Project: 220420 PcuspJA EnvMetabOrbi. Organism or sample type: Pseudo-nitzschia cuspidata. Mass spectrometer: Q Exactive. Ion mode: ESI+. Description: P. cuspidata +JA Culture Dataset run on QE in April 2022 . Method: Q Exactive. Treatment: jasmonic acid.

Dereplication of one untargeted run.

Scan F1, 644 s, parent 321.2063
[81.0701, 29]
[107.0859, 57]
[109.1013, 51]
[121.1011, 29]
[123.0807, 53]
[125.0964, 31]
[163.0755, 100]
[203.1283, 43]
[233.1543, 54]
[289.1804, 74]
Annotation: C19H29O4+; most likely C19H28O4 as [M+H]+. No structure assigned.
Peak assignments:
  289.1804: C18H25O3+ (loss of CH4O)
  233.1543: C15H21O2+ (loss of C4H8O2)
  203.1283: C10H19O4+
  163.0755: C10H11O2+
  125.0964: C8H13O+
  109.1013: C8H13+
  107.0859: C8H11+
  81.0701: C6H9+

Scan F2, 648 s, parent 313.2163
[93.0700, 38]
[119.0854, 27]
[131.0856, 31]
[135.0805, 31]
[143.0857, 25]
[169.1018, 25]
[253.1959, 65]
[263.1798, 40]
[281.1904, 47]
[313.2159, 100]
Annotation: Composition C21H29O2+; not identified further.
Peak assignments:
  313.2159: C21H29O2+ precursor
  281.1904: C20H25O+ (loss of CH4O)
  263.1798: C20H23+ (loss of CH6O2)
  253.1959: C19H25+ (loss of C2H4O2)
  169.1018: C13H13+
  143.0857: C11H11+
  135.0805: C9H11O+
  131.0856: C10H11+
  119.0854: C9H11+
  93.0700: C7H9+

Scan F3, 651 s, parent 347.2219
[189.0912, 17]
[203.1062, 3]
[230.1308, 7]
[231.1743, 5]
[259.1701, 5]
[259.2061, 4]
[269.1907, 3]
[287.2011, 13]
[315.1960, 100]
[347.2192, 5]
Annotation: C21H31O4+; most likely C21H30O4 as [M+H]+. No structure assigned.
Peak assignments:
  347.2192: C21H31O4+ precursor
  315.1960: C20H27O3+ (loss of CH4O)
  287.2011: C19H27O2+ (loss of C2H4O2)
  259.1701: C17H23O2+ (loss of C4H8O2)
  231.1743: C16H23O+
  189.0912: C12H13O2+
Candidates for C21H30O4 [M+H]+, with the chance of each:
  CCC1(C)CC(=O)C2=C(C1)C(=O)CC1C(C)(C(=O)OC)CCCC21C (8%)
  COC(=O)C1=CC23CC(C)CCC2C2(C)CCC(C(C)C)C(=O)C12O3 (6%)
  not listed (86%)
